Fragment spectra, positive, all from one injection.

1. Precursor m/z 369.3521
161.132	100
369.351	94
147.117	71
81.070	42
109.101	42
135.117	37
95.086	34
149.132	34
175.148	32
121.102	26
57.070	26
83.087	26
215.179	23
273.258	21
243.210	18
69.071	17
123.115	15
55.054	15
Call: Composition C27H45+; not identified further. Class: Steroids and steroid derivatives. Confidence 1.00.
Annotated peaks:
  55.054 C4H7+
  57.070 C4H9+
  81.070 C6H9+
  95.086 C7H11+
  109.101 C8H13+
  121.102 C9H13+
  135.117 C10H15+
  147.117 C11H15+
  149.132 C11H17+
  161.132 C12H17+
  175.148 C13H19+
  215.179 C16H23+
  243.210 C18H27+
  273.258 C20H33+
  369.351 precursor

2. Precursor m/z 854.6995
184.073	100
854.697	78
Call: ether phosphatidylcholine; PC O-42:3; C50H96NO7P; [M+H]+.
Annotated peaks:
  184.073 C5H15NO4P+
  854.697 precursor

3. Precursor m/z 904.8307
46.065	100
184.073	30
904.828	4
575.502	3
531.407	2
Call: Not annotated.

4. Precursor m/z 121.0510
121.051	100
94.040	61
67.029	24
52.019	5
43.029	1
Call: Level 2: Purine | C5H4N4 | [M+H]+ | c1ncc2nc[nH]c2n1 Regioisomers cannot be ruled out by MS2. Compound class: Organoheterocyclic compounds / Imidazopyrimidines. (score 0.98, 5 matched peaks).
Annotated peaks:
  52.019 C3H2N+
  67.029 C3H3N2+
  94.040 C4H4N3+
  121.051 precursor

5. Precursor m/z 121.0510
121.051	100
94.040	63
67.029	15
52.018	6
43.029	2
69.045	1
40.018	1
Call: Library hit: Purine; C5H4N4; [M+H]+; c1ncc2nc[nH]c2n1. No standard was run, so an isomer is possible. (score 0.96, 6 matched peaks).
Annotated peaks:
  40.018 C2H2N+
  52.018 C3H2N+
  67.029 C3H3N2+
  94.040 C4H4N3+
  121.051 precursor

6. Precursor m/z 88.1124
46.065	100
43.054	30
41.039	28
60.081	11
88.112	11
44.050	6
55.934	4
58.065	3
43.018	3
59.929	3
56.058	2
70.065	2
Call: Ion C5H14N+, likely [M+H]+ of C5H13N; structure open. Class: Organonitrogen compounds. Confidence 0.89.
Annotated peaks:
  41.039 C3H5+
  43.054 C3H7+
  44.050 C2H6N+
  46.065 C2H8N+
  60.081 C3H10N+
  88.112 precursor
Ranked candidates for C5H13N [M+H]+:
  N-ethylpropan-1-amine, CCCNCC 16%
  N,N-dimethylpropan-1-amine, CCCN(C)C 8%
  N-ethylpropan-2-amine, CCNC(C)C 4%
  methanidyl-methyl-propan-2-ylazanium, [CH2-][NH+](C)C(C)C 3%
  not listed 69%

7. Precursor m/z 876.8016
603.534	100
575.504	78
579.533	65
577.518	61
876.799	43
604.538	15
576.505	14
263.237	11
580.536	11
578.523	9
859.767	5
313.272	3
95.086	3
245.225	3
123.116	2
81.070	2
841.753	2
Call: Lipid: TG 52:2 (C55H102O6, [M+NH4]+).
Annotated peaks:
  263.237 C18H31O+
  575.504 C37H67O4+
  577.518 C37H69O4+
  579.533 C37H71O4+
  603.534 C39H71O4+
  876.799 precursor

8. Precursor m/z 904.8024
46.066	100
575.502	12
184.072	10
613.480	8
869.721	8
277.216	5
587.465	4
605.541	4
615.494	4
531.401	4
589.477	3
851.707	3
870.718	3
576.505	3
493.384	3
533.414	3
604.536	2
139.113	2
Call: Not annotated.

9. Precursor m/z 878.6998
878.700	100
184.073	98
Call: ether phosphatidylcholine; PC O-44:5; C52H96NO7P; [M+H]+. Sum composition; the individual chains are not resolved.
Annotated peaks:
  184.073 C5H15NO4P+
  878.700 precursor

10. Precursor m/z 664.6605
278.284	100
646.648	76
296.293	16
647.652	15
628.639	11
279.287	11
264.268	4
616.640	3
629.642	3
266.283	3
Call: Ion C43H86NO3+, likely [M+H]+ of C43H85NO3; structure open. Confidence 0.96.
Annotated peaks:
  264.268 C18H34N+
  278.284 C19H36N+
  296.293 C19H38NO+
  628.639 C43H82NO+
  646.648 C43H84NO2+

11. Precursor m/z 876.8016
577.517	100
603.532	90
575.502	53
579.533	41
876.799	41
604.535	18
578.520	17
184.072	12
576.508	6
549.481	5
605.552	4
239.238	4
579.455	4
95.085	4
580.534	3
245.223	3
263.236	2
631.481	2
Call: Level 3: TG 52:2 | C55H102O6 | [M+NH4]+. Only the total of carbons and double bonds is known.
Annotated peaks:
  575.502 C37H67O4+
  577.517 C37H69O4+
  579.533 C37H71O4+
  603.532 C39H71O4+
  605.552 C39H73O4+
  876.799 precursor

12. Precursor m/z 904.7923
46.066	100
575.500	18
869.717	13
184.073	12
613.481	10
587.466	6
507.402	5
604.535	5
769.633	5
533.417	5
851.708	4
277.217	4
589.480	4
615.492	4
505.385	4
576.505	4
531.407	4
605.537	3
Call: No annotation.

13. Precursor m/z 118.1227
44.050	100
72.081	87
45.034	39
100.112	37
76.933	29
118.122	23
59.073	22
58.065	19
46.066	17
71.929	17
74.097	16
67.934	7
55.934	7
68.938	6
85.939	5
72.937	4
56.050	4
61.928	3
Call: C6H15NO, [M+H]+: N,N-Diethylethanolamine or an isomer (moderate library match). CCN(CC)CCO. Belongs to Organic nitrogen compounds / Organonitrogen compounds. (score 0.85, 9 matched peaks).
Annotated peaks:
  44.050 C2H6N+
  45.034 C2H5O+
  46.066 C2H8N+
  56.050 C3H6N+
  58.065 C3H8N+
  72.081 C4H10N+
  74.097 C4H12N+
  100.112 C6H14N+
  118.122 precursor

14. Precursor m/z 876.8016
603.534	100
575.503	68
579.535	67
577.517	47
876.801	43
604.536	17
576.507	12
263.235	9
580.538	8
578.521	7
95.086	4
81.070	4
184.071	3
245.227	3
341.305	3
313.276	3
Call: Level 3: TG 52:2 | C55H102O6 | [M+NH4]+. Sum composition; the individual chains are not resolved.
Annotated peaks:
  95.086 C7H11+
  575.503 C37H67O4+
  577.517 C37H69O4+
  579.535 C37H71O4+
  603.534 C39H71O4+
  876.801 precursor

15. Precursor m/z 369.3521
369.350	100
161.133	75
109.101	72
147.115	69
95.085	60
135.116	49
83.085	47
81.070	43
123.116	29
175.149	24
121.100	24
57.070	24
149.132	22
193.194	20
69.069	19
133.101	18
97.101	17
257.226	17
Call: Composition C27H45+; not identified further. Confidence 1.00.
Annotated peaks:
  57.070 C4H9+
  69.069 C5H9+
  81.070 C6H9+
  83.085 C6H11+
  95.085 C7H11+
  97.101 C7H13+
  109.101 C8H13+
  121.100 C9H13+
  123.116 C9H15+
  133.101 C10H13+
  135.116 C10H15+
  149.132 C11H17+
  161.133 C12H17+
  257.226 C19H29+
  369.350 precursor
Ranked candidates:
  Cholestan-3-One, CC(C)CCCC(C)C1CCC2C3CCC4CC(=O)CCC4(C)C3CCC12C as [M+H-H2O]+ 18%
  5-beta-cholestan-3-beta,6-beta-diol, CC(C)CCCC(C)C1CCC2C3CC(O)C4CC(O)CCC4(C)C3CCC12C as [M+H-2H2O]+ 7%
  5beta-cholestane-3alpha,7alpha-diol, CC(C)CCCC(C)C1CCC2C3C(O)CC4CC(O)CCC4(C)C3CCC12C as [M+H-2H2O]+ 6%
  5alpha-Hydroxycholesterol, CC(C)CCCC(C)C1CCC2C3CCC4(O)CC(O)CCC4(C)C3CCC12C as [M+H-2H2O]+ 6%
  CC(C)CCCC(C)C1CCC2C3CCC4CC(O)CC(O)C4(C)C3CCC12C as [M+H-2H2O]+ 5%
  not listed 58%

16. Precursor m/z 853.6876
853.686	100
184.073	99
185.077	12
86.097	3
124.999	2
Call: No annotation.

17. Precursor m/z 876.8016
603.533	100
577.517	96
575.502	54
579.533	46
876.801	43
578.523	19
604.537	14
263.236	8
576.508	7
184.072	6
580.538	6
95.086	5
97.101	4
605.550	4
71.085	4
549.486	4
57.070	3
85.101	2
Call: Level 3: TG 52:2 | C55H102O6 | [M+NH4]+. Only the total of carbons and double bonds is known.
Annotated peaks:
  95.086 C7H11+
  97.101 C7H13+
  263.236 C18H31O+
  575.502 C37H67O4+
  577.517 C37H69O4+
  579.533 C37H71O4+
  603.533 C39H71O4+
  876.801 precursor

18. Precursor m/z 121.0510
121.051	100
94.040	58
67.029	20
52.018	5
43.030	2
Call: Level 2: Purine | C5H4N4 | [M+H]+ | c1ncc2nc[nH]c2n1 A positional isomer or stereoisomer could give the same spectrum. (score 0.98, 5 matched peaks).
Annotated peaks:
  52.018 C3H2N+
  67.029 C3H3N2+
  94.040 C4H4N3+
  121.051 precursor

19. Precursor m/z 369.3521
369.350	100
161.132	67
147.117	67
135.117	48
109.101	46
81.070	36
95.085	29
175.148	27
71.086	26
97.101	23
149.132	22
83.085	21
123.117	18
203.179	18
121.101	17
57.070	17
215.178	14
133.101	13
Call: Composition C27H45+; not identified further. Class: Steroids and steroid derivatives. Confidence 1.00.
Annotated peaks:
  57.070 C4H9+
  71.086 C5H11+
  81.070 C6H9+
  83.085 C6H11+
  95.085 C7H11+
  97.101 C7H13+
  109.101 C8H13+
  121.101 C9H13+
  123.117 C9H15+
  133.101 C10H13+
  135.117 C10H15+
  147.117 C11H15+
  149.132 C11H17+
  161.132 C12H17+
  175.148 C13H19+
  203.179 C15H23+
  215.178 C16H23+
  369.350 precursor

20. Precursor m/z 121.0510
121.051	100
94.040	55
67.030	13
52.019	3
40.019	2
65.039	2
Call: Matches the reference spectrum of Purine. Formula C5H4N4, ion [M+H]+, structure c1ncc2nc[nH]c2n1. A positional isomer or stereoisomer could give the same spectrum. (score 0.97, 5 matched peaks).
Annotated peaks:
  40.019 C2H2N+
  52.019 C3H2N+
  67.030 C3H3N2+
  94.040 C4H4N3+
  121.051 precursor

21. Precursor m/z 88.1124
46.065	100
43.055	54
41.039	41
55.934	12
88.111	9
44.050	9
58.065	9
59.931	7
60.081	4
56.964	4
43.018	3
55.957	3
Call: Ion formula probably C5H14N+. Class: Organonitrogen compounds. Confidence 0.89.
Annotated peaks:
  41.039 C3H5+
  43.055 C3H7+
  44.050 C2H6N+
  46.065 C2H8N+
  58.065 C3H8N+
  60.081 C3H10N+

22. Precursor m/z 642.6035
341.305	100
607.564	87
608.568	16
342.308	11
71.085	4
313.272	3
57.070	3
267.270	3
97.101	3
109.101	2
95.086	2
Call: Lipid: DG 18:0_18:0 (C39H76O5, [M+NH4]+). The spectrum gives chain length, not branching or attachment site.
Annotated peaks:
  341.305 C21H41O3+
  607.564 C39H75O4+

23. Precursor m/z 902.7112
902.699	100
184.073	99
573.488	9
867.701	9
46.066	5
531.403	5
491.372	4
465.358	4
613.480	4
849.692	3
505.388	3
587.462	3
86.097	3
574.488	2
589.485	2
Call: Unknown.

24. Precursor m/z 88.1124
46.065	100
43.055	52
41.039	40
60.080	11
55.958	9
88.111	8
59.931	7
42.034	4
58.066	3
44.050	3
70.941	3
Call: Ion formula probably C5H14N+. Class: Organonitrogen compounds. Confidence 0.89.
Annotated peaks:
  41.039 C3H5+
  43.055 C3H7+
  46.065 C2H8N+
  60.080 C3H10N+
  88.111 precursor

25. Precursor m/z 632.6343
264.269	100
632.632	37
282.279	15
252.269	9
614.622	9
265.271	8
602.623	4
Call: [M+H-H2O]+ of Cer 18:1;O2/24:0, C42H83NO3 (rule-based lipid annotation). Double-bond positions are not determined.
Annotated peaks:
  252.269 C17H34N+
  264.269 C18H34N+
  282.279 C18H36NO+
  614.622 C42H80NO+
  632.632 precursor

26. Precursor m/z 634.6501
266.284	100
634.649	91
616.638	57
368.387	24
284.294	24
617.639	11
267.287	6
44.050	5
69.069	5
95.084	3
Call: Composition C42H84NO2+; not identified further. Confidence 1.00.
Annotated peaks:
  44.050 C2H6N+
  69.069 C5H9+
  266.284 C18H36N+
  284.294 C18H38NO+
  368.387 C24H50NO+
  616.638 C42H82NO+
  634.649 precursor

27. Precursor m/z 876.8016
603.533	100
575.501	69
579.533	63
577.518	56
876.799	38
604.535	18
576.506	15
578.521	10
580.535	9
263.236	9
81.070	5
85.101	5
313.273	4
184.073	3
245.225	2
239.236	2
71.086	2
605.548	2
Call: Lipid: TG 52:2 (C55H102O6, [M+NH4]+).
Annotated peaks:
  81.070 C6H9+
  85.101 C6H13+
  263.236 C18H31O+
  575.501 C37H67O4+
  577.518 C37H69O4+
  579.533 C37H71O4+
  603.533 C39H71O4+
  876.799 precursor

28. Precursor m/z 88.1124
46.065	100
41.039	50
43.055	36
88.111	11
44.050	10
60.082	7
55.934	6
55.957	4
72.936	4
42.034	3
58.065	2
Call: Ion formula probably C5H14N+. Class: Organonitrogen compounds. Confidence 0.89.
Annotated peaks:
  41.039 C3H5+
  43.055 C3H7+
  44.050 C2H6N+
  46.065 C2H8N+
  60.082 C3H10N+
  88.111 precursor

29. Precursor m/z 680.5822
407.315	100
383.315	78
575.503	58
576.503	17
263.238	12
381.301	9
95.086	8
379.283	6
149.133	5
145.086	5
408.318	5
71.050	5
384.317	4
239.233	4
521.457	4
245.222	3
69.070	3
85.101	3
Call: Ion C41H78NO6+, likely [M+NH4]+ of C41H74O6; structure open. Confidence 0.96.
Annotated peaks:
  71.050 C4H7O+
  95.086 C7H11+
  145.086 C7H13O3+
  149.133 C11H17+
  379.283 C23H39O4+
  381.301 C23H41O4+
  383.315 C23H43O4+
  407.315 C25H43O4+
  575.503 C37H67O4+

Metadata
Organism or sample type: Homo sapiens
Mass spectrometer: 6545 Q-TOF LC/MS
Study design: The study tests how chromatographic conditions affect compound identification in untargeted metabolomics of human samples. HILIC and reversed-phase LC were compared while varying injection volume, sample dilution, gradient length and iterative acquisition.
Dose: 15 uL injection
Project: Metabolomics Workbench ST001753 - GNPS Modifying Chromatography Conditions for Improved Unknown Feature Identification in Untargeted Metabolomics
